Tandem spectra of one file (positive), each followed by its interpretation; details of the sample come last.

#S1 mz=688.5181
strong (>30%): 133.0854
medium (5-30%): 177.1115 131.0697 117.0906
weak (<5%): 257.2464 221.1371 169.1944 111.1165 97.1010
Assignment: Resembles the [M+NH4]+ spectrum of Polidocanol (CCCCCCCCCCCCOCCOCCOCCOCCOCCOCCOCCOCCOCCO, m/z 600.4681); the precursor differs by +C4H8O2. (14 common, 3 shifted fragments) Likely C34H70O12, observed as [M+NH4]+. The link is tentative. tR 1041 s.
Annotated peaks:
- m/z 97.1010 C7H13+
- m/z 111.1165 C8H15+
- m/z 117.0906 C6H13O2+
- m/z 131.0697 C6H11O3+
- m/z 133.0854 C6H13O3+
- m/z 169.1944 C12H25+
- m/z 177.1115 C8H17O4+
- m/z 221.1371 C10H21O5+
- m/z 257.2464 C16H33O2+

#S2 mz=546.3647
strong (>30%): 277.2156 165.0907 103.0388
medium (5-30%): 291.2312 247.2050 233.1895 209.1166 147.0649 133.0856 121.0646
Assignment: Likely formula C28H48O9 ([M+NH4]+, ion C28H52NO9+). tR 948 s.
Annotated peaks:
- m/z 103.0388 C4H7O3+
- m/z 121.0646 C8H9O+
- m/z 133.0856 C6H13O3+
- m/z 147.0649 C6H11O4+
- m/z 165.0907 C10H13O2+
- m/z 209.1166 C12H17O3+
- m/z 233.1895 C16H25O+
- m/z 247.2050 C17H27O+
- m/z 277.2156 C18H29O2+
- m/z 291.2312 C19H31O2+
Ranked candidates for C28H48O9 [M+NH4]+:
- CC(C)(C)CC(C)(C)c1ccc(OCCOCCOCCOCCOCCOCCOCC(=O)O)cc1 (in silico) (0.21)
- not listed (0.79)

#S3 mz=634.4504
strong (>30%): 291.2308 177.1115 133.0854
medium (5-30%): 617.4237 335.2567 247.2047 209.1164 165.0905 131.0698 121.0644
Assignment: [M+NH4]+ of C33H60O10: Nonoxynol-9, CCCCCCCCCc1ccc(OCCOCCOCCOCCOCCOCCOCCOCCOCCO)cc1, or an isomer much like it. tR 691 s.
Annotated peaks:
- m/z 121.0644 C8H9O+
- m/z 131.0698 C6H11O3+
- m/z 133.0854 C6H13O3+
- m/z 165.0905 C10H13O2+
- m/z 177.1115 C8H17O4+
- m/z 209.1164 C12H17O3+
- m/z 247.2047 C17H27O+
- m/z 291.2308 C19H31O2+
- m/z 335.2567 C21H35O3+
- m/z 617.4237 C33H61O10+
Ranked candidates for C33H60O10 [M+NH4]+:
- Nonoxynol-9, CCCCCCCCCc1ccc(OCCOCCOCCOCCOCCOCCOCCOCCOCCO)cc1 (0.32)
- CCC(C)CC(C)(CC)c1ccc(OCCOCCOCCOCCOCCOCCOCCOCCOCCO)cc1 (0.06)
- CCC(C)CCC(CC)c1ccc(OCCOCCOCCOCCOCCOCCOCCOCCOCCO)cc1 (0.05)
- CCCCCCC(C)(C)c1ccc(OCCOCCOCCOCCOCCOCCOCCOCCOCCO)cc1 (0.04)
- not listed (0.53)

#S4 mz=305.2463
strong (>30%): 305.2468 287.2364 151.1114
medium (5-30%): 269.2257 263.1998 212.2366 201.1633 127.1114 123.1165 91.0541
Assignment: Likely formula C20H32O2 ([M+H]+, ion C20H33O2+). tR 983 s.
Annotated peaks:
- m/z 91.0541 C7H7+
- m/z 123.1165 C9H15+
- m/z 127.1114 C8H15O+
- m/z 151.1114 C10H15O+
- m/z 201.1633 C15H21+
- m/z 263.1998 C17H27O2+
- m/z 269.2257 C20H29+
- m/z 287.2364 C20H31O+
- m/z 305.2468 C20H33O2+ (precursor)

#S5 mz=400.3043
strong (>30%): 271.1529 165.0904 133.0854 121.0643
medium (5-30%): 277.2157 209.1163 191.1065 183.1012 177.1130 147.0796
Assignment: Likely formula C22H38O5 ([M+NH4]+, ion C22H42NO5+). tR 905 s.
Annotated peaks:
- m/z 121.0643 C8H9O+
- m/z 147.0796 C10H11O+
- m/z 165.0904 C10H13O2+
- m/z 183.1012 C10H15O3+
- m/z 191.1065 C12H15O2+
- m/z 209.1163 C12H17O3+
- m/z 271.1529 C14H23O5+
Ranked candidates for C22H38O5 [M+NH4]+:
- Triton X-45(n=4), CC(C)(C)CC(C)(C)c1ccc(OCCOCCOCCOCCO)cc1 (0.52)
- CCCCCC(C)(C)c1ccc(OCCOCCOCCOCCO)cc1 (0.04)
- not listed (0.44)

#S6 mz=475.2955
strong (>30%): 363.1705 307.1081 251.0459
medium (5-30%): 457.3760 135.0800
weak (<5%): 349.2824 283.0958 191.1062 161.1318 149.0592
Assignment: Likely formula C28H43O4P ([M+H]+, ion C28H44O4P+). Class: Organic phosphoric acids and derivatives. tR 1006 s.
Annotated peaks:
- m/z 135.0800 C9H11O+
- m/z 161.1318 C12H17+
- m/z 251.0459 C12H12O4P+
- m/z 307.1081 C16H20O4P+
- m/z 363.1705 C20H28O4P+
Ranked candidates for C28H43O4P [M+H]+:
- bis(2,4-ditert-butylphenyl) hydrogen phosphate, CC(C)(C)c1ccc(OP(=O)(O)Oc2ccc(C(C)(C)C)cc2C(C)(C)C)c(C(C)(C)C)c1 (0.34)
- not listed (0.66)

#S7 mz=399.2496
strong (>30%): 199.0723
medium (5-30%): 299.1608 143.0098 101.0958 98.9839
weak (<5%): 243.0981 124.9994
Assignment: C18H39O7P, seen as [M+H]+. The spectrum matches Tri(butoxyethyl)phosphate, CCCCOCCOP(=O)(OCCOCCCC)OCCOCCCC (MSI level 2). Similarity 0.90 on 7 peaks. tR 838 s.
Annotated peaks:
- m/z 98.9839 H4O4P+
- m/z 101.0958 C6H13O+ (*CCOCCCC)
- m/z 124.9994 C2H6O4P+
- m/z 143.0098 C2H8O5P+
- m/z 199.0723 C6H16O5P+
- m/z 243.0981 C8H20O6P+
- m/z 299.1608 C12H28O6P+ (*OP(=O)(OCCOCCCC)OCCOCCCC)

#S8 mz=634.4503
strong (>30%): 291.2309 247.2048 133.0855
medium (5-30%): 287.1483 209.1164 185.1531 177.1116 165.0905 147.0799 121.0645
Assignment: [M+NH4]+ of C33H60O10: Nonoxynol-9, CCCCCCCCCc1ccc(OCCOCCOCCOCCOCCOCCOCCOCCOCCO)cc1, or an isomer much like it. Class: Phenol ethers. tR 970 s.
Annotated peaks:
- m/z 121.0645 C8H9O+
- m/z 133.0855 C6H13O3+
- m/z 147.0799 C10H11O+
- m/z 165.0905 C10H13O2+
- m/z 177.1116 C8H17O4+
- m/z 185.1531 C11H21O2+
- m/z 209.1164 C12H17O3+
- m/z 247.2048 C17H27O+
- m/z 287.1483 C14H23O6+
- m/z 291.2309 C19H31O2+
Ranked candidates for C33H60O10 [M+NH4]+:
- Nonoxynol-9, CCCCCCCCCc1ccc(OCCOCCOCCOCCOCCOCCOCCOCCOCCO)cc1 (0.26)
- CCC(C)CCC(CC)c1ccc(OCCOCCOCCOCCOCCOCCOCCOCCOCCO)cc1 (0.07)
- CCC(C)CC(C)(CC)c1ccc(OCCOCCOCCOCCOCCOCCOCCOCCOCCO)cc1 (0.06)
- CCCCCCC(C)(C)c1ccc(OCCOCCOCCOCCOCCOCCOCCOCCOCCO)cc1 (0.05)
- not listed (0.56)

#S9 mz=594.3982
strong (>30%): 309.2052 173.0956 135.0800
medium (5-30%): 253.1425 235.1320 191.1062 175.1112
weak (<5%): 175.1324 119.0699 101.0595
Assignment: Likely formula C33H52O8 ([M+NH4]+, ion C33H56NO8+). tR 942 s.
Annotated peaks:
- m/z 135.0800 C9H11O+
- m/z 173.0956 C12H13O+
- m/z 175.1112 C12H15O+
- m/z 175.1324 C9H19O3+
- m/z 191.1062 C12H15O2+
- m/z 235.1320 C14H19O3+
- m/z 253.1425 C14H21O4+
- m/z 309.2052 C18H29O4+
Ranked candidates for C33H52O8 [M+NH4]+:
- CCCCOCCOCC(O)COc1ccc(C(C)(C)c2ccc(OCC(O)COCCOCCCC)cc2)cc1 (in silico) (0.21)
- not listed (0.79)

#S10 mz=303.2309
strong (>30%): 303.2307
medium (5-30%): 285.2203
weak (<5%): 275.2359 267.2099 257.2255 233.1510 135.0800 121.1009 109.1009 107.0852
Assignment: The ion is C20H31O2+. tR 939 s.
Annotated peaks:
- m/z 107.0852 C8H11+
- m/z 109.1009 C8H13+
- m/z 121.1009 C9H13+
- m/z 135.0800 C9H11O+
- m/z 257.2255 C19H29+
- m/z 267.2099 C20H27+
- m/z 275.2359 C19H31O+
- m/z 285.2203 C20H29O+
- m/z 303.2307 C20H31O2+ (precursor)

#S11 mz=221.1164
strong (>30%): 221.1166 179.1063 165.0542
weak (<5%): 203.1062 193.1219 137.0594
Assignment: The ion is C13H17O3+. tR 684 s.
Annotated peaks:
- m/z 137.0594 C8H9O2+
- m/z 165.0542 C9H9O3+
- m/z 179.1063 C11H15O2+
- m/z 193.1219 C12H17O2+
- m/z 203.1062 C13H15O2+
- m/z 221.1166 C13H17O3+ (precursor)

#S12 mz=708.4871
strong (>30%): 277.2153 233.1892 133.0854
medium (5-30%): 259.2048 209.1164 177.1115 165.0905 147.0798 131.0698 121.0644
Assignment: Likely formula C36H66O12 ([M+NH4]+, ion C36H70NO12+). tR 768 s.
Annotated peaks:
- m/z 121.0644 C8H9O+
- m/z 131.0698 C6H11O3+
- m/z 133.0854 C6H13O3+
- m/z 147.0798 C10H11O+
- m/z 165.0905 C10H13O2+
- m/z 177.1115 C8H17O4+
- m/z 209.1164 C12H17O3+
- m/z 233.1892 C16H25O+
- m/z 259.2048 C18H27O+
- m/z 277.2153 C18H29O2+
Ranked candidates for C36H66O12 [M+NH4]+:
- Octoxynol-11, CC(C)(C)CC(C)(C)c1ccc(OCCOCCOCCOCCOCCOCCOCCOCCOCCOCCOCCO)cc1 (0.33)
- CCCCCCCCc1ccc(OCCOCCOCCOCCOCCOCCOCCOCCOCCOCCOCCO)cc1 (0.20)
- not listed (0.47)

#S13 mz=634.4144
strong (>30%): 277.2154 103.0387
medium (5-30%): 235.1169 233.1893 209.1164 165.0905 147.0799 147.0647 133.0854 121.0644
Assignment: Likely formula C32H56O11 ([M+NH4]+, ion C32H60NO11+). tR 909 s.
Annotated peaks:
- m/z 103.0387 C4H7O3+
- m/z 121.0644 C8H9O+
- m/z 133.0854 C6H13O3+
- m/z 147.0647 C6H11O4+
- m/z 147.0799 C10H11O+
- m/z 165.0905 C10H13O2+
- m/z 209.1164 C12H17O3+
- m/z 233.1893 C16H25O+
- m/z 235.1169 C10H19O6+
- m/z 277.2154 C18H29O2+
Ranked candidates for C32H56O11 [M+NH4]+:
- CC(C)(C)CC(C)(C)c1ccc(OCCOCCOCCOCCOCCOCCOCCOCCOCC(=O)O)cc1 (in silico) (0.16)
- CCCCCCCCc1ccc(OCCOCCOCCOCCOCCOCCOCCOCCOCC(=O)O)cc1 (0.07)
- CCCCCCCCc1ccccc1OCCOCCOCCOCCOCCOCCOCCOCCOCC(=O)O (0.04)
- not listed (0.73)

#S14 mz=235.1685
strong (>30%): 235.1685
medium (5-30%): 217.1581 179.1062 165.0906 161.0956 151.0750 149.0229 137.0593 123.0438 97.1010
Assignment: The ion is C15H23O2+. tR 731 s.
Annotated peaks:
- m/z 97.1010 C7H13+
- m/z 123.0438 C7H7O2+
- m/z 137.0593 C8H9O2+
- m/z 151.0750 C9H11O2+
- m/z 161.0956 C11H13O+
- m/z 165.0906 C10H13O2+
- m/z 179.1062 C11H15O2+
- m/z 217.1581 C15H21O+
- m/z 235.1685 C15H23O2+ (precursor)

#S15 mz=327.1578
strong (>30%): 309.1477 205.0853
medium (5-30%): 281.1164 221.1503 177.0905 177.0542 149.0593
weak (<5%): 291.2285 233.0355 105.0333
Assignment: The ion is C20H23O4+. tR 619 s.
Annotated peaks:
- m/z 149.0593 C9H9O2+
- m/z 177.0542 C10H9O3+
- m/z 177.0905 C11H13O2+
- m/z 205.0853 C12H13O3+
- m/z 281.1164 C18H17O3+
- m/z 309.1477 C20H21O3+

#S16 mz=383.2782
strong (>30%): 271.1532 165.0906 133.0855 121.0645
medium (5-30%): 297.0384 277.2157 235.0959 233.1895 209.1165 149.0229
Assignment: Likely formula C22H38O5 ([M+H]+, ion C22H39O5+). Class: Benzene and substituted derivatives. tR 871 s.
Annotated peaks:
- m/z 121.0645 C8H9O+
- m/z 149.0229 C8H5O3+
- m/z 165.0906 C10H13O2+
- m/z 209.1165 C12H17O3+
- m/z 233.1895 C16H25O+
- m/z 271.1532 C14H23O5+
- m/z 277.2157 C18H29O2+
Ranked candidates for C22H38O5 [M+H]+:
- Triton X-45(n=4), CC(C)(C)CC(C)(C)c1ccc(OCCOCCOCCOCCO)cc1 (0.55)
- not listed (0.45)

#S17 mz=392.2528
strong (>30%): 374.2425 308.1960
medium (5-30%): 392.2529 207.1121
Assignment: Likely formula C21H33N3O4 ([M+H]+, ion C21H34N3O4+). Class: Benzene and substituted derivatives. tR 644 s.
Annotated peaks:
- m/z 207.1121 C11H15N2O2+
- m/z 308.1960 C16H26N3O3+
- m/z 374.2425 C21H32N3O3+
- m/z 392.2529 C21H34N3O4+ (precursor)
Ranked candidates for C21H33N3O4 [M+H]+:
- CC(C)(C)C(=O)Nc1cc(NC(=O)C(C)(C)C)c(O)c(NC(=O)C(C)(C)C)c1 (in silico) (0.04)
- CC(C)CC(=O)Nc1cc(NC(=O)CC(C)C)c(O)c(NC(=O)CC(C)C)c1 (in silico) (0.04)
- CCCCC(=O)Nc1cc(NC(=O)CCCC)c(O)c(NC(=O)CCCC)c1 (in silico) (0.03)
- not listed (0.89)

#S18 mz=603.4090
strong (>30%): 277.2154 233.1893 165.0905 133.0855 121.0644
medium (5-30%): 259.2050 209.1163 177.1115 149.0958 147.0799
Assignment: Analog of Nonoxynol-9 (CCCCCCCCCc1ccc(OCCOCCOCCOCCOCCOCCOCCOCCOCCO)cc1); mass difference -14.0157, -CH2. 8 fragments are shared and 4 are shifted. Formula C32H58O10, [M+H]+. Probably one CH2 fewer (demethylated form or lower homolog); the site is not known. The scaffold is a hypothesis. tR 808 s.
Annotated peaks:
- m/z 121.0644 C8H9O+
- m/z 133.0855 C6H13O3+
- m/z 147.0799 C10H11O+
- m/z 165.0905 C10H13O2+
- m/z 177.1115 C8H17O4+
- m/z 209.1163 C12H17O3+
- m/z 233.1893 C16H25O+
- m/z 277.2154 C18H29O2+

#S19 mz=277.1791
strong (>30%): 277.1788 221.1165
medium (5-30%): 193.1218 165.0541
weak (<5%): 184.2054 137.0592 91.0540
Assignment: The ion is C17H25O3+. tR 612 s.
Annotated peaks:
- m/z 137.0592 C8H9O2+
- m/z 165.0541 C9H9O3+
- m/z 193.1218 C12H17O2+
- m/z 221.1165 C13H17O3+
- m/z 277.1788 C17H25O3+ (precursor)

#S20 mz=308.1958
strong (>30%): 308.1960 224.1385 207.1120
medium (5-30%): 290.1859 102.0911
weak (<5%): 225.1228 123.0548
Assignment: Likely formula C16H25N3O3 ([M+H]+, ion C16H26N3O3+). tR 595 s.
Annotated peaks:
- m/z 102.0911 C5H12NO+
- m/z 123.0548 C6H7N2O+
- m/z 207.1120 C11H15N2O2+
- m/z 224.1385 C11H18N3O2+
- m/z 290.1859 C16H24N3O2+
- m/z 308.1960 C16H26N3O3+ (precursor)

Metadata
Sample origin: Homo sapiens
Mass spectrometer: LTQ Orbitrap Velos
Method: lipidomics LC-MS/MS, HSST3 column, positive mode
Time: 0 h
Material: primary lung fibroblasts
Treatment: icMERS-CoV infection
Dataset: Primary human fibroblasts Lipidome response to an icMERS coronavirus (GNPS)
